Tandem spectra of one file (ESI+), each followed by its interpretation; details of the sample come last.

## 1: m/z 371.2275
73.0652 1
87.0441 4 C4H7O2+
89.0597 100 C4H9O2+
107.0702 2
131.0703 1
133.0859 50 C6H13O3+
177.1121 11 C8H17O4+
371.2302 2 precursor
Result: Composition C16H35O9+; not identified further. Eluted at 149 s.

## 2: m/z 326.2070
60.0561 100
64.0142 2
81.0704 2
85.0650 3
95.0493 2
98.0713 5 C4H8N3+
100.9769 2
101.0975 2
107.0854 2
109.0648 3
121.0648 3
121.1013 3
124.0867 4
127.0754 7 C7H11O2+
142.1087 2
149.0961 3
167.1066 10 C10H15O2+
189.1269 3
195.0172 2
231.1378 3
249.1503 5
275.3443 2
308.1582 3
308.1972 14 C16H26N3O3+
326.2065 67 precursor
Result: Tentative composition C16H28N3O4+. Eluted at 153 s.

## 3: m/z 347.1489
93.0698 8 C7H9+
107.0491 22 C7H7O+
121.0649 13 C8H9O+
123.0438 11 C7H7O2+
129.0698 18 C10H9+
137.0595 18 C8H9O2+
147.0440 41 C9H7O2+
147.0805 16 C10H11O+
149.0597 28 C9H9O2+
151.0756 9 C9H11O2+
153.0547 22 C8H9O3+
157.0646 12 C11H9O+
161.0594 11 C10H9O2+
163.0752 12 C10H11O2+
167.0703 86 C9H11O3+
175.0753 100 C11H11O2+
179.0699 7 C10H11O3+
180.0779 8
181.0858 89 C10H13O3+
193.0856 12 C11H13O3+
195.0797 7 C14H11O+
223.0757 6
225.0910 5 C15H13O2+
241.0854 5 C15H13O3+
243.1012 7 C15H15O3+
251.1067 9 C17H15O2+
269.0801 8 C16H13O4+
271.0955 13 C16H15O4+
283.0962 7 C17H15O4+
283.1323 5 C18H19O3+
288.0992 6
297.1104 6
301.1068 23 C17H17O5+
303.1235 6 C17H19O5+
329.1388 10 C19H21O5+
347.1479 10 precursor
Result: Composition C19H23O6+; not identified further. Eluted at 155 s.

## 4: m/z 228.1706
55.0547 1
60.0561 32
67.0544 3 C5H7+
68.0498 2
69.0337 4 C4H5O+
69.0449 1
70.0652 2
71.0494 5 C4H7O+
83.0854 4 C6H11+
85.0396 2
85.0509 1
86.0712 1
96.0554 2 C4H6N3+
98.0709 2
100.0870 1
109.1010 4 C8H13+
110.0708 2 C5H8N3+
110.0965 2 C7H12N+
111.0803 8 C7H11O+
114.0662 1
128.0816 1
128.0929 2
128.1070 14 C7H14NO+
136.1121 1
137.0966 1
151.1110 1
154.1225 5 C9H16NO+
168.1380 3 C10H18NO+
169.1215 2
178.1338 7 C10H16N3+
186.1486 8 C10H20NO2+
192.1497 1
196.1444 46 C10H18N3O+
210.1188 3
210.1603 7 C11H20N3O+
228.1703 100 precursor
Result: Composition C11H22N3O2+; not identified further. Eluted at 156 s.

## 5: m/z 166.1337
72.0448 2
96.0556 100 C4H6N3+
97.0635 4
107.0855 2
109.0522 16
110.0715 3
124.1118 2
166.1344 97 precursor
Result: Composition C9H16N3+; not identified further. Eluted at 159 s.

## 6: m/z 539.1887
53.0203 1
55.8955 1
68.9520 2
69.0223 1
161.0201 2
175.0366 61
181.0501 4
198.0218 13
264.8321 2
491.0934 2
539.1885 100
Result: No confident match or formula. Eluted at 160 s.

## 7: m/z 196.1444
55.0546 3
56.0498 3
56.9652 1
60.0558 2
67.0546 7 C5H7+
70.0651 1
83.0853 3
95.0853 2
98.0349 15 C3H4N3O+
98.0712 3
100.0508 6 C3H6N3O+
107.0491 2
108.0523 3
108.0887 1
109.1012 12 C8H13+
112.0504 4 C4H6N3O+
126.1277 100 C8H16N+
132.0889 1
136.0841 2
136.1120 1
137.0964 2
154.0859 6
154.1222 4 C9H16NO+
164.0791 2
168.0748 1
168.1496 14 C9H18N3+
173.0121 1
178.0952 1
178.1341 1
196.1450 73 precursor
Result: Likely formula C10H17N3O ([M+H]+, ion C10H18N3O+). Eluted at 162 s.

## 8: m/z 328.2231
59.0497 2
60.0561 100
81.0704 2
85.0648 4
86.0714 17 C3H8N3+
93.0698 4 C7H9+
95.0856 2
99.0441 10 C5H7O2+
107.0854 3
109.0647 5 C7H9O+
111.0804 6 C7H11O+
113.0596 2
123.0803 7 C8H11O+
125.0957 4 C8H13O+
127.0753 2
129.0903 2
133.1009 8 C10H13+
135.0806 9 C9H11O+
137.0597 2
151.1121 13 C10H15O+
153.0915 4 C9H13O2+
165.0937 2
169.1223 33 C10H17O2+
173.1320 2
175.1122 10 C12H15O+
193.1226 4
197.1321 2
207.1366 2
211.1325 3
215.1431 5 C15H19O+
233.1537 9 C15H21O2+
251.1645 23 C15H23O3+
296.1628 3
296.1967 11 C15H26N3O3+
310.2122 12 C16H28N3O3+
328.2230 52 precursor
Result: Tentative composition C16H30N3O4+. Eluted at 169 s.

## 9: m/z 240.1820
60.0561 83
77.9941 2
80.0498 2
83.0495 3
83.0607 3
84.0559 6 C3H6N3+
85.0509 14
91.0546 4 C7H7+
92.0829 2
107.0856 3
107.9698 2
109.1012 4 C8H13+
121.1016 3
124.0454 2
125.0963 2
128.8513 2
131.0861 2
138.1275 14 C9H16N+
139.1122 6
149.0965 3
154.1228 3
156.1381 22 C9H18NO+
163.1115 2
181.1232 8
190.1354 2
195.0808 2
198.1605 5 C10H20N3O+
208.1279 2
208.1457 8
222.1621 2
223.1556 27 C11H19N4O+
240.1829 100 precursor
Result: Likely formula C11H21N5O ([M+H]+, ion C11H22N5O+). Eluted at 170 s.

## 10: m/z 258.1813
56.9653 1
60.0561 13
61.0289 1
69.0337 2 C4H5O+
81.0335 1
85.0285 3 C4H5O2+
86.0712 1 C3H8N3+
97.0285 2 C5H5O2+
98.9751 1
109.0281 1
109.1012 1 C8H13+
116.9858 1
127.0391 1
135.1168 1
145.0496 1
154.1227 5 C9H16NO+
155.0432 1
158.0307 1
161.0123 1
164.0485 1
168.0510 1
172.1332 16 C9H18NO2+
177.0567 3
181.1221 1
186.0619 8
198.1481 1
207.0668 1
211.0747 1
214.1553 1 C10H20N3O2+
219.0180 2
222.1599 1
237.0276 2
240.1707 25 C12H22N3O2+
249.0777 2
253.1216 1
258.1812 100 precursor
Result: Likely formula C12H23N3O3 ([M+H]+, ion C12H24N3O3+). Eluted at 170 s.

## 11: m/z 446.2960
50.9923 4
59.0498 5 C3H7O+
60.0561 10
89.0597 100 C4H9O2+
133.0858 53 C6H13O3+
150.0921 5 C9H12NO+
151.0947 5
177.1121 10 C8H17O4+
190.1229 7 C12H16NO+
191.1278 9 C9H19O4+
327.2024 5 C14H31O8+
335.7254 5
371.2244 7
Result: Likely formula C19H40O10 ([M+NH4]+, ion C19H44NO10+). Eluted at 172 s.
Candidates for C19H40O10 [M+NH4]+, with the chance of each: nonaethylene glycol monomethyl ether, COCCOCCOCCOCCOCCOCCOCCOCCOCCO 0.30; OCCOCCOCCCOCCOCCOCCOCCOCCOCCO (in silico) 0.03; other 0.67

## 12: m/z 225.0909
55.0183 1 C3H3O+
72.0810 1
81.0336 3 C5H5O+
91.0542 8 C7H7+
95.0492 1
99.0441 1 C5H7O2+
103.0543 2 C8H7+
107.0491 21 C7H7O+
107.0858 1
109.0284 16 C6H5O2+
109.0648 1 C7H9O+
115.0542 2 C9H7+
116.0620 9 C9H8+•
117.0698 7 C9H9+
118.0415 2
119.0490 2 C8H7O+
121.1013 1
125.0963 1
131.0491 4 C9H7O+
132.0567 1
141.0695 3 C11H9+
149.0961 1
154.0775 3 C12H10+•
155.0854 1 C12H11+
167.0846 1 C13H11+
167.1064 1
169.1012 3 C13H13+
178.0779 2
179.0853 6 C14H11+
181.0646 1 C13H9O+
182.0724 3 C13H10O+•
197.0959 4 C14H13O+
207.0803 2 C15H11O+
207.1375 1
210.0669 1
225.0910 100 precursor
Result: Composition C15H13O2+; not identified further. Eluted at 172 s.

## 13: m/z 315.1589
79.0543 2
81.0700 2
105.0337 1
107.0491 7 C7H7O+
116.0622 1
117.0699 4 C9H9+
123.0441 4 C7H7O2+
129.0698 2
131.0490 11 C9H7O+
132.0570 4
133.0647 3
135.0801 2
143.0855 2
145.0651 2
147.0804 2
156.0936 2
157.1012 2
159.0804 2
161.0963 5 C11H13O+
162.1036 2
170.1091 1
171.0803 1
185.0963 2
199.0753 10 C13H11O2+
211.0753 69 C14H11O2+
213.0914 2
223.0752 5
225.0910 30 C15H13O2+
237.0910 25 C16H13O2+
241.0858 8 C15H13O3+
251.1060 2
253.1220 3
255.1017 1
261.1266 2
279.1379 100 C19H19O2+
297.1488 4 C19H21O3+
Result: Composition C19H23O4+; not identified further. Eluted at 172 s.

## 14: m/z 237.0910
71.0493 2 C4H7O+
95.0491 2 C6H7O+
99.0441 14 C5H7O2+
99.0805 4
107.0853 3
109.0283 6 C6H5O2+
109.0650 7
115.0542 11 C9H7+
116.0621 25 C9H8+•
119.0849 2
127.0750 2
128.0620 3 C10H8+•
131.0489 2 C9H7O+
133.0649 2 C9H9O+
135.0805 3
137.0960 6
143.0495 2 C10H7O+
144.0567 3 C10H8O+•
149.0965 2
151.0755 2
161.0958 3
165.0700 2 C13H9+
166.0777 5 C13H10+•
177.0912 2
177.1278 2
179.1067 4
181.1016 3 C14H13+
189.0910 2
191.0859 9 C15H11+
194.0728 2
209.0973 5
219.0806 10 C16H11O+
219.1012 3
219.1385 5
220.1196 3
237.0912 100 precursor
Result: Composition C16H13O2+; not identified further. Eluted at 173 s.

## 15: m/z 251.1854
57.0340 7 C3H5O+
59.0496 100 C3H7O+
99.0441 1
99.0807 1
117.0910 16 C6H13O2+
175.1330 2
Result: Composition C12H27O5+; not identified further. Class: Organooxygen compounds. Eluted at 174 s.

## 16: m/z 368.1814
60.0555 3
148.0504 6 C7H6N3O+
218.1287 44 C12H16N3O+
236.1393 100 C12H18N3O2+
350.2065 1
Result: Likely formula C17H25N3O6 ([M+H]+, ion C17H26N3O6+). Eluted at 178 s.
Candidates for C17H25N3O6 [M+H]+, with the chance of each: CCCCCC(O)c1cnc2ccn(C3OC(CO)C(O)C3O)c(=O)n12 (in silico) 0.15; other 0.85

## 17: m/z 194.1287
58.0656 1
98.0349 7 C3H4N3O+
100.0505 3
107.0855 2
112.0505 1
124.0505 100 C5H6N3O+
124.1120 12 C8H14N+
125.0584 3
135.0440 4
138.0662 2
151.0739 1
152.1070 2
166.1338 3
194.1296 40 precursor
Result: Composition C10H16N3O+; not identified further. Eluted at 179 s.

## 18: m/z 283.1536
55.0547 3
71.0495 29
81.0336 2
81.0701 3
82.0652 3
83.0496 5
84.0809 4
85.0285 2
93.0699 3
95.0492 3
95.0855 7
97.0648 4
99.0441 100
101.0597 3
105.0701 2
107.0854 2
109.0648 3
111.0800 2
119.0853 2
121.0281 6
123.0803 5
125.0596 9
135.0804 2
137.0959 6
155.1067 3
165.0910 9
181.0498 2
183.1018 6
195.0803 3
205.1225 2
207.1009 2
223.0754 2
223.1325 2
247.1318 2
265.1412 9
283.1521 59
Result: No annotation. Eluted at 192 s.

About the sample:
Source given for the study: environmental samples
Acquired on: Q Exactive
Method: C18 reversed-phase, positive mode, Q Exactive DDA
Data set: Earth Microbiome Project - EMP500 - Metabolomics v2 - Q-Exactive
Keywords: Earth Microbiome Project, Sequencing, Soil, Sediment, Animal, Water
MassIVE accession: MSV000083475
